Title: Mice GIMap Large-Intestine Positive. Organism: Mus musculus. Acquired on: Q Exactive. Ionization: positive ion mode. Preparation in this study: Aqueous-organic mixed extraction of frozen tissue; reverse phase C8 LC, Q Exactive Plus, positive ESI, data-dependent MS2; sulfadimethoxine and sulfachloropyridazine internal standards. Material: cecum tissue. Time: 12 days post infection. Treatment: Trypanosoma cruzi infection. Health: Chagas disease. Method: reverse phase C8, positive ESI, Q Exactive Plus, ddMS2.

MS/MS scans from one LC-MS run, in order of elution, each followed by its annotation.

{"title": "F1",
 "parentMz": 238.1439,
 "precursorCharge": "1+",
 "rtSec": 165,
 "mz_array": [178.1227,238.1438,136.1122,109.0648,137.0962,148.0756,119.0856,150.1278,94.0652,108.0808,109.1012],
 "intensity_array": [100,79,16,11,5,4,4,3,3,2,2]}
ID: Ion C13H20NO3+, likely [M+H]+ of C13H19NO3; structure open. Class: Azoles. Confidence 0.88.
Assigned peaks: m/z 109.0648 C7H9O+ | m/z 136.1122 C9H14N+ | m/z 137.0962 C9H13O+ | m/z 148.0756 C9H10NO+ (C4H10O2 lost) | m/z 178.1227 C11H16NO+ (C2H4O2 lost) | m/z 238.1438 precursor

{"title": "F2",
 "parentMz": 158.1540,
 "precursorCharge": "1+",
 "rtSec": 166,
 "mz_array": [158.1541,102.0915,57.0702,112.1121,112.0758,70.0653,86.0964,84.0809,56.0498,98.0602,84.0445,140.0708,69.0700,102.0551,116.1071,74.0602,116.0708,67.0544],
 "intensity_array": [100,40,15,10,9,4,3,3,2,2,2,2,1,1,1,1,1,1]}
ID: Ion C9H20NO+, likely [M+H]+ of C9H19NO; structure open. Confidence 0.99.
Assigned peaks: m/z 56.0498 C3H6N+ | m/z 57.0702 C4H9+ | m/z 70.0653 C4H8N+ (C5H12O lost) | m/z 84.0809 C5H10N+ (C4H10O lost) | m/z 86.0964 C5H12N+ (C4H8O lost) | m/z 102.0915 C5H12NO+ (C4H8 lost) | m/z 112.1121 C7H14N+ (C2H6O lost) | m/z 158.1541 precursor
Chance of each structure for C9H19NO [M+H]+: N,N-dibutylformamide, CCCCN(C=O)CCCC (12%) | N-(2-methylpropyl)pentanamide, CCCCC(=O)NCC(C)C (4%) | other (84%)

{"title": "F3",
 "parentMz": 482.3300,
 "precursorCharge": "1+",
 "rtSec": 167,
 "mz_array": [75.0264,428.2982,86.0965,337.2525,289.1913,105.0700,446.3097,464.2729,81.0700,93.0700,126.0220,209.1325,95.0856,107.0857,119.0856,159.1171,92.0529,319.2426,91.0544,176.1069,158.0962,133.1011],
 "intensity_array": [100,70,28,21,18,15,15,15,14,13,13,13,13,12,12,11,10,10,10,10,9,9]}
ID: Ion C27H48NO4S+, likely [M+H]+ of C27H47NO4S; structure open. Class: Steroids and steroid derivatives. Confidence 0.95.
Assigned peaks: m/z 75.0264 C3H7S+ | m/z 81.0700 C6H9+ | m/z 86.0965 C5H12N+ | m/z 91.0544 C7H7+ | m/z 92.0529 C3H10NS+ | m/z 93.0700 C7H9+ | m/z 95.0856 C7H11+ | m/z 105.0700 C8H9+ | m/z 107.0857 C8H11+ | m/z 119.0856 C9H11+ | m/z 126.0220 C2H8NO3S+ | m/z 133.1011 C10H13+ | m/z 158.0962 C11H12N+ | m/z 159.1171 C12H15+ | m/z 176.1069 C11H14NO+ | m/z 209.1325 C16H17+ | m/z 319.2426 C24H31+ | m/z 337.2525 C24H33O+ | m/z 428.2982 C27H42NOS+ (3 H2O lost) | m/z 446.3097 C27H44NO2S+ (2 H2O lost)
Chance of each structure for C27H47NO4S [M+H]+: CSCCNC(=O)CCC(C)C1CCC2C3C(O)CC4CC(O)CCC4(C)C3CC(O)C12C (45%) | CSCCNC(=O)CCC(C)C1CCC2C3C(O)C(O)C4CC(O)CCC4(C)C3CCC12C (14%) | CSCCNC(=O)CCC(C)C1C(O)CC2C3C(O)CC4CC(O)CCC4(C)C3CCC21C (in silico) (3%) | other (38%)

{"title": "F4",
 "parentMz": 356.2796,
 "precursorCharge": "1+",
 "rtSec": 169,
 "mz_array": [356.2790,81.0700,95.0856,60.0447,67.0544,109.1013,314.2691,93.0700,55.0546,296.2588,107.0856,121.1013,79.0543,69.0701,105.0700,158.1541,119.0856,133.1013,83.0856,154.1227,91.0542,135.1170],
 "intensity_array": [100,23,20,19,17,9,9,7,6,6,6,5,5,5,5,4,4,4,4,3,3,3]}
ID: Ion formula C20H38NO4+; adduct and structure open. Confidence 1.00.
Assigned peaks: m/z 55.0546 C4H7+ | m/z 60.0447 C2H6NO+ | m/z 67.0544 C5H7+ | m/z 69.0701 C5H9+ | m/z 79.0543 C6H7+ | m/z 81.0700 C6H9+ | m/z 83.0856 C6H11+ | m/z 91.0542 C7H7+ | m/z 93.0700 C7H9+ | m/z 95.0856 C7H11+ | m/z 105.0700 C8H9+ | m/z 107.0856 C8H11+ | m/z 109.1013 C8H13+ | m/z 119.0856 C9H11+ | m/z 121.1013 C9H13+ | m/z 133.1013 C10H13+ | m/z 135.1170 C10H15+ | m/z 154.1227 C9H16NO+ | m/z 158.1541 C9H20NO+ | m/z 296.2588 C18H34NO2+ (C2H4O2 lost) | m/z 314.2691 C18H36NO3+ (C2H2O lost) | m/z 356.2790 precursor

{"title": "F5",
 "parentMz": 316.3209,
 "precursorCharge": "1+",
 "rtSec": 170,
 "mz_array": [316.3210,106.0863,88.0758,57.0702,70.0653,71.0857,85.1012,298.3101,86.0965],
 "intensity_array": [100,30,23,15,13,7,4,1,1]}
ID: Ion formula C19H42NO2+; adduct and structure open. Confidence 1.00.
Assigned peaks: m/z 57.0702 C4H9+ | m/z 71.0857 C5H11+ | m/z 85.1012 C6H13+ | m/z 316.3210 precursor

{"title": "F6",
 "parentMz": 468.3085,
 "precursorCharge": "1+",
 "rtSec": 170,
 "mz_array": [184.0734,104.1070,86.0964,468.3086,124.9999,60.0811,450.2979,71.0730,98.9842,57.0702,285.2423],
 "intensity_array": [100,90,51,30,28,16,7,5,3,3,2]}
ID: Fragments are those of a lysophosphatidylcholine. Mass fits LPC 14:0, C22H46NO7P, as [M+H]+. The spectrum gives chain length, not branching or attachment site.
Assigned peaks: m/z 60.0811 C3H10N+ | m/z 86.0964 C5H12N+ | m/z 104.1070 C5H14NO+ | m/z 124.9999 C2H6O4P+ | m/z 184.0734 C5H15NO4P+ | m/z 450.2979 C22H45NO6P+ (H2O lost) | m/z 468.3086 precursor

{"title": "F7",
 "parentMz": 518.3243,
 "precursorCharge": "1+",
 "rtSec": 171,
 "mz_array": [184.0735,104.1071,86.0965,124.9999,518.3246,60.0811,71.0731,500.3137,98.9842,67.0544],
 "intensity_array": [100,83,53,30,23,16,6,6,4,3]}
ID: Ion formula C24H50NNaO7P+; adduct and structure open. Class: Glycerophospholipids. This ion alone may not settle the call. Confidence 0.95.
Assigned peaks: m/z 60.0811 C3H10N+ | m/z 86.0965 C5H12N+ | m/z 104.1071 C5H14NO+ | m/z 500.3137 C24H48NNaO6P+ (H2O lost) | m/z 518.3246 precursor

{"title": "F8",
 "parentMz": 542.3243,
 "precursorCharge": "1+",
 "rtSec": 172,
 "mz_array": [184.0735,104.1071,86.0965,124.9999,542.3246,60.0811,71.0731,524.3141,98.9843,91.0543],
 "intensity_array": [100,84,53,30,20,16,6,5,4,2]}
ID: Ion formula C26H50NNaO7P+; adduct and structure open. This ion alone may not settle the call. Confidence 0.96.
Assigned peaks: m/z 60.0811 C3H10N+ | m/z 86.0965 C5H12N+ | m/z 104.1071 C5H14NO+ | m/z 542.3246 precursor

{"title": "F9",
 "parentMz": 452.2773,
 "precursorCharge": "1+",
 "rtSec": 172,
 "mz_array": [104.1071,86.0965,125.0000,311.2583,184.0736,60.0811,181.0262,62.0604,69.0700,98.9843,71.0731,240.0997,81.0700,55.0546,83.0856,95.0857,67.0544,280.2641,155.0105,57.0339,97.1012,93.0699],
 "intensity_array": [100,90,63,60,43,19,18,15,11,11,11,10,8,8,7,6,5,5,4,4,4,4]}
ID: Ion formula C21H43NO7P+; adduct and structure open. Class: Glycerophospholipids. Confidence 0.99.
Assigned peaks: m/z 55.0546 C4H7+ | m/z 57.0339 C3H5O+ | m/z 60.0811 C3H10N+ | m/z 62.0604 C2H8NO+ | m/z 67.0544 C5H7+ | m/z 69.0700 C5H9+ | m/z 81.0700 C6H9+ | m/z 83.0856 C6H11+ | m/z 86.0965 C5H12N+ | m/z 95.0857 C7H11+ | m/z 97.1012 C7H13+ | m/z 98.9843 H4O4P+ | m/z 104.1071 C5H14NO+ | m/z 125.0000 C2H6O4P+ | m/z 155.0105 C3H8O5P+ | m/z 181.0262 C5H10O5P+ | m/z 184.0736 C5H15NO4P+ | m/z 240.0997 C8H19NO5P+ | m/z 280.2641 C18H34NO+ | m/z 311.2583 C19H35O3+

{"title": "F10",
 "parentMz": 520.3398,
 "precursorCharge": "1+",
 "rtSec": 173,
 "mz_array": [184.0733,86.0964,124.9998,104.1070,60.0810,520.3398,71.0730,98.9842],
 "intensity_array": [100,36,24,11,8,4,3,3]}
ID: [M+H]+ of LPC 18:2, C26H50NO7P (rule-based lipid annotation). Double-bond position and branching are not determined.
Assigned peaks: m/z 60.0810 C3H10N+ | m/z 86.0964 C5H12N+ | m/z 104.1070 C5H14NO+ | m/z 124.9998 C2H6O4P+ | m/z 184.0733 C5H15NO4P+ | m/z 520.3398 precursor

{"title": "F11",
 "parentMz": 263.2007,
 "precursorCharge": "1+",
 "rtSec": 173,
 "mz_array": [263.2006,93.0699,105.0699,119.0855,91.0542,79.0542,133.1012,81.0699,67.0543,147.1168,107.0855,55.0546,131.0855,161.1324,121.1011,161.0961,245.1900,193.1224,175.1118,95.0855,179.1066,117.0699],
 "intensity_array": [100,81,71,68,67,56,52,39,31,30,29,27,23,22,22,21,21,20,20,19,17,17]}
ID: Ion formula C17H27O2+; adduct and structure open. Confidence 1.00.
Assigned peaks: m/z 55.0546 C4H7+ | m/z 67.0543 C5H7+ | m/z 79.0542 C6H7+ | m/z 81.0699 C6H9+ | m/z 91.0542 C7H7+ | m/z 93.0699 C7H9+ | m/z 95.0855 C7H11+ | m/z 105.0699 C8H9+ | m/z 107.0855 C8H11+ | m/z 117.0699 C9H9+ | m/z 119.0855 C9H11+ | m/z 121.1011 C9H13+ | m/z 131.0855 C10H11+ | m/z 133.1012 C10H13+ | m/z 147.1168 C11H15+ | m/z 161.0961 C11H13O+ | m/z 161.1324 C12H17+ | m/z 175.1118 C12H15O+ (C5H12O lost) | m/z 179.1066 C11H15O2+ (C6H12 lost) | m/z 193.1224 C12H17O2+ (C5H10 lost) | m/z 245.1900 C17H25O+ (H2O lost) | m/z 263.2006 precursor

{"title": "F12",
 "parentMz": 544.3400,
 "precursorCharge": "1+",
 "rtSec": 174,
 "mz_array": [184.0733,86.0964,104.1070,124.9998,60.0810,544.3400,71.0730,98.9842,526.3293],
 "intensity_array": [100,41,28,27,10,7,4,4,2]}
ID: Ion formula C26H52NNaO7P+; adduct and structure open. Class: Glycerophospholipids. This ion alone may not settle the call. Confidence 0.90.
Assigned peaks: m/z 60.0810 C3H10N+ | m/z 86.0964 C5H12N+ | m/z 104.1070 C5H14NO+ | m/z 544.3400 precursor

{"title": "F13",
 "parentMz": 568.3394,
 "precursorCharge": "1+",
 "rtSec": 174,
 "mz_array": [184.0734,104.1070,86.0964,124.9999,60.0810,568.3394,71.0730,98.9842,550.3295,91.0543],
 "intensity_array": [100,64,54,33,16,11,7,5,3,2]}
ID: LPC 22:6, C30H50NO7P, [M+H]+; lysophosphatidylcholine by its class-specific fragments.
Assigned peaks: m/z 60.0810 C3H10N+ | m/z 86.0964 C5H12N+ | m/z 98.9842 H4O4P+ | m/z 104.1070 C5H14NO+ | m/z 124.9999 C2H6O4P+ | m/z 184.0734 C5H15NO4P+ | m/z 568.3394 precursor

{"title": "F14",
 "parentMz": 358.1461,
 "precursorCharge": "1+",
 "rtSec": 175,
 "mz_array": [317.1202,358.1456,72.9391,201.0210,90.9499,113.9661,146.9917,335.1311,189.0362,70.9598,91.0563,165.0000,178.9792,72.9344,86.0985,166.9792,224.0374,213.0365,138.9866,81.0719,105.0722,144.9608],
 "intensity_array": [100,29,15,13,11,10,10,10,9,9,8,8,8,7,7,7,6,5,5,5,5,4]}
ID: No annotation.

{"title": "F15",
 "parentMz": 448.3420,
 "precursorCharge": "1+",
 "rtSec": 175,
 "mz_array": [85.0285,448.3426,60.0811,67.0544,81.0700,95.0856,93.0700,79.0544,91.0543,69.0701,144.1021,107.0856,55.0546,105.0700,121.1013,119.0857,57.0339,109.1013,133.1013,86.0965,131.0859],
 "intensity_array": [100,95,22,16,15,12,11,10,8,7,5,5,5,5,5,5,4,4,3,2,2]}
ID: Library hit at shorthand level: CAR 20:4 | C27H45NO4 | [M+H]+. The chain is known only by its carbons and double bonds. Compound class: acylcarnitine.
Assigned peaks: m/z 55.0546 C4H7+ | m/z 57.0339 C3H5O+ | m/z 60.0811 C3H10N+ | m/z 67.0544 C5H7+ | m/z 69.0701 C5H9+ | m/z 79.0544 C6H7+ | m/z 81.0700 C6H9+ | m/z 85.0285 C4H5O2+ | m/z 91.0543 C7H7+ | m/z 93.0700 C7H9+ | m/z 95.0856 C7H11+ | m/z 105.0700 C8H9+ | m/z 107.0856 C8H11+ | m/z 109.1013 C8H13+ | m/z 119.0857 C9H11+ | m/z 121.1013 C9H13+ | m/z 131.0859 C10H11+ | m/z 133.1013 C10H13+ | m/z 144.1021 C7H14NO2+ | m/z 448.3426 precursor

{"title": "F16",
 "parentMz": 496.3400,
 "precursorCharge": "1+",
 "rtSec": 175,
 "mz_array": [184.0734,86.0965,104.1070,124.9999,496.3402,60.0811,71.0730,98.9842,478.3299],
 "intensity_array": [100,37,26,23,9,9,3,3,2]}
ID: [M+H]+ of LPC 16:0, C24H50NO7P (rule-based lipid annotation). The spectrum gives chain length, not branching or attachment site.
Assigned peaks: m/z 60.0811 C3H10N+ | m/z 86.0965 C5H12N+ | m/z 104.1070 C5H14NO+ | m/z 124.9999 C2H6O4P+ | m/z 184.0734 C5H15NO4P+ | m/z 496.3402 precursor

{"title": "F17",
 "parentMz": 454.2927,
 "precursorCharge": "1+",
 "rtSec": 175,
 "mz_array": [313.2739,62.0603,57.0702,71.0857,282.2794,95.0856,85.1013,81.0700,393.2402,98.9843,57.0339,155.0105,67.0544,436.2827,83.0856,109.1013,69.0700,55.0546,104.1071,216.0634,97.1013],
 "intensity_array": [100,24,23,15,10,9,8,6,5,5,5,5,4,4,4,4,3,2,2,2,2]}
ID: [M+H]+ of LPE 16:0, C21H44NO7P (rule-based lipid annotation).
Assigned peaks: m/z 57.0339 C3H5O+ | m/z 57.0702 C4H9+ | m/z 62.0603 C2H8NO+ | m/z 67.0544 C5H7+ | m/z 71.0857 C5H11+ | m/z 81.0700 C6H9+ | m/z 83.0856 C6H11+ | m/z 85.1013 C6H13+ | m/z 95.0856 C7H11+ | m/z 98.9843 H4O4P+ | m/z 109.1013 C8H13+ | m/z 155.0105 C3H8O5P+ | m/z 282.2794 C18H36NO+ | m/z 313.2739 C19H37O3+ | m/z 393.2402 C19H38O6P+ (C2H7NO lost) | m/z 436.2827 C21H43NO6P+ (H2O lost)

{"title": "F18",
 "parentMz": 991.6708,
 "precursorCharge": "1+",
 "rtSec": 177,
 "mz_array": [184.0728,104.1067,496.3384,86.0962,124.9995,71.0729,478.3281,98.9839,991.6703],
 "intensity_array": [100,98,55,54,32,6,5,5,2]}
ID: Ion formula C48H101N2O14P2+; adduct and structure open. Class: Glycerophospholipids. Confidence 0.98.
Assigned peaks: m/z 86.0962 C5H12N+ | m/z 98.9839 H4O4P+ | m/z 104.1067 C5H14NO+ | m/z 124.9995 C2H6O4P+ | m/z 184.0728 C5H15NO4P+ | m/z 478.3281 C24H49NO6P+ | m/z 991.6703 precursor

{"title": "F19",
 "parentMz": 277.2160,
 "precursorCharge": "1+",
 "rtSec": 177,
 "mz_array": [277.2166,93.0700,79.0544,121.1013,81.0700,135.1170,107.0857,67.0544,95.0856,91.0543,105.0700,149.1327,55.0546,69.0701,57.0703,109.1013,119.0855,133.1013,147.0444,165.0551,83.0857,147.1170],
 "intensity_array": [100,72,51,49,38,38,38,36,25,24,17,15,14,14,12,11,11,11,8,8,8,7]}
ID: Ion formula C18H29O2+; adduct and structure open. Class: Fatty Acyls. Confidence 1.00.
Assigned peaks: m/z 55.0546 C4H7+ | m/z 57.0703 C4H9+ | m/z 67.0544 C5H7+ | m/z 69.0701 C5H9+ | m/z 79.0544 C6H7+ | m/z 81.0700 C6H9+ | m/z 83.0857 C6H11+ | m/z 91.0543 C7H7+ | m/z 93.0700 C7H9+ | m/z 95.0856 C7H11+ | m/z 105.0700 C8H9+ | m/z 107.0857 C8H11+ | m/z 109.1013 C8H13+ | m/z 119.0855 C9H11+ | m/z 121.1013 C9H13+ | m/z 133.1013 C10H13+ | m/z 135.1170 C10H15+ | m/z 147.1170 C11H15+ | m/z 149.1327 C11H17+ | m/z 277.2166 precursor

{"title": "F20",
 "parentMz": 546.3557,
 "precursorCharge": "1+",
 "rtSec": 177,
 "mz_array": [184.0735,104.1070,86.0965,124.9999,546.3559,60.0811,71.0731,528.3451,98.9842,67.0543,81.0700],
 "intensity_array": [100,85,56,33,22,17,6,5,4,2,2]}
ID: LPC 20:3, C28H52NO7P, [M+H]+; lysophosphatidylcholine by its class-specific fragments. Double-bond position and branching are not determined.
Assigned peaks: m/z 60.0811 C3H10N+ | m/z 86.0965 C5H12N+ | m/z 98.9842 H4O4P+ | m/z 104.1070 C5H14NO+ | m/z 124.9999 C2H6O4P+ | m/z 184.0735 C5H15NO4P+ | m/z 528.3451 C28H51NO6P+ (H2O lost) | m/z 546.3559 precursor

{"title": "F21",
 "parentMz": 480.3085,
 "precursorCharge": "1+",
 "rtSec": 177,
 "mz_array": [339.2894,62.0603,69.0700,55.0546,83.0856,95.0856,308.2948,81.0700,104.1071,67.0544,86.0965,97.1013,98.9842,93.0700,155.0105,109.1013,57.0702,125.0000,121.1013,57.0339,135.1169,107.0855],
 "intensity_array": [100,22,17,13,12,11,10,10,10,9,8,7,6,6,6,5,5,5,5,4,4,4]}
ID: Lipid: LPE 18:1 (C23H46NO7P, [M+H]+).
Assigned peaks: m/z 55.0546 C4H7+ | m/z 57.0339 C3H5O+ | m/z 57.0702 C4H9+ | m/z 62.0603 C2H8NO+ | m/z 67.0544 C5H7+ | m/z 69.0700 C5H9+ | m/z 81.0700 C6H9+ | m/z 83.0856 C6H11+ | m/z 93.0700 C7H9+ | m/z 95.0856 C7H11+ | m/z 97.1013 C7H13+ | m/z 98.9842 H4O4P+ | m/z 109.1013 C8H13+ | m/z 121.1013 C9H13+ | m/z 155.0105 C3H8O5P+ | m/z 308.2948 C20H38NO+ | m/z 339.2894 C21H39O3+

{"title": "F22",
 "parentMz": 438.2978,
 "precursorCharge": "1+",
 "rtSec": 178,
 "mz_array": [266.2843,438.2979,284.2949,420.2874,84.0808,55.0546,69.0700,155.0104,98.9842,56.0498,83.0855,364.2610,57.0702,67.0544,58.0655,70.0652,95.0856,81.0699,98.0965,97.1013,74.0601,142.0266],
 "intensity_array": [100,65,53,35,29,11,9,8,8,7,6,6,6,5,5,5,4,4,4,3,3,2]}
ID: Tentative: LPE O-16:1 (C21H44NO6P, [M+H]+). Compound class: ether lysophosphatidylethanolamine.
Assigned peaks: m/z 81.0699 C6H9+ | m/z 83.0855 C6H11+ | m/z 84.0808 C5H10N+ | m/z 95.0856 C7H11+ | m/z 97.1013 C7H13+ | m/z 98.0965 C6H12N+ | m/z 98.9842 H4O4P+ | m/z 142.0266 C2H9NO4P+ | m/z 155.0104 C3H8O5P+ | m/z 266.2843 C18H36N+ | m/z 284.2949 C18H38NO+ | m/z 364.2610 C18H39NO4P+ (C3H6O2 lost) | m/z 420.2874 C21H43NO5P+ (H2O lost) | m/z 438.2979 precursor

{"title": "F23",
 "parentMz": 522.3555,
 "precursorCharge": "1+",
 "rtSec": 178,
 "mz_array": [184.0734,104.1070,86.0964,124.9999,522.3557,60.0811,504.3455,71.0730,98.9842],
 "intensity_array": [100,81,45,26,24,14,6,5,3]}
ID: Lipid: LPC 18:1 (C26H52NO7P, [M+H]+). Double-bond position and branching are not determined.
Assigned peaks: m/z 60.0811 C3H10N+ | m/z 86.0964 C5H12N+ | m/z 104.1070 C5H14NO+ | m/z 124.9999 C2H6O4P+ | m/z 184.0734 C5H15NO4P+ | m/z 504.3455 C26H51NO6P+ (H2O lost) | m/z 522.3557 precursor

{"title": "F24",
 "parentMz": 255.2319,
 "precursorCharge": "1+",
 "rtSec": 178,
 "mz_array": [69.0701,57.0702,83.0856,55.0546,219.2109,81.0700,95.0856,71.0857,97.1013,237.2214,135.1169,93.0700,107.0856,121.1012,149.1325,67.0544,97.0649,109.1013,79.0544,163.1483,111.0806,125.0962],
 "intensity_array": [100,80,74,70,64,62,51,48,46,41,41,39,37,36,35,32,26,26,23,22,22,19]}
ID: Ion formula C16H31O2+; adduct and structure open. Class: Fatty Acyls. Confidence 1.00.
Assigned peaks: m/z 55.0546 C4H7+ | m/z 57.0702 C4H9+ | m/z 67.0544 C5H7+ | m/z 69.0701 C5H9+ | m/z 71.0857 C5H11+ | m/z 79.0544 C6H7+ | m/z 81.0700 C6H9+ | m/z 83.0856 C6H11+ | m/z 93.0700 C7H9+ | m/z 95.0856 C7H11+ | m/z 97.0649 C6H9O+ | m/z 97.1013 C7H13+ | m/z 107.0856 C8H11+ | m/z 109.1013 C8H13+ | m/z 111.0806 C7H11O+ | m/z 121.1012 C9H13+ | m/z 125.0962 C8H13O+ | m/z 135.1169 C10H15+ | m/z 219.2109 C16H27+ (2 H2O lost) | m/z 237.2214 C16H29O+ (H2O lost)

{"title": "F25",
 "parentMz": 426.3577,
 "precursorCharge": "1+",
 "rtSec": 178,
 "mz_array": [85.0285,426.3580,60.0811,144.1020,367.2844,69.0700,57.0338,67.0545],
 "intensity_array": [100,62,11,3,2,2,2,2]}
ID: Ion formula C25H48NO4+; adduct and structure open. Class: Fatty Acyls. Confidence 1.00.
Assigned peaks: m/z 60.0811 C3H10N+ | m/z 85.0285 C4H5O2+ | m/z 426.3580 precursor
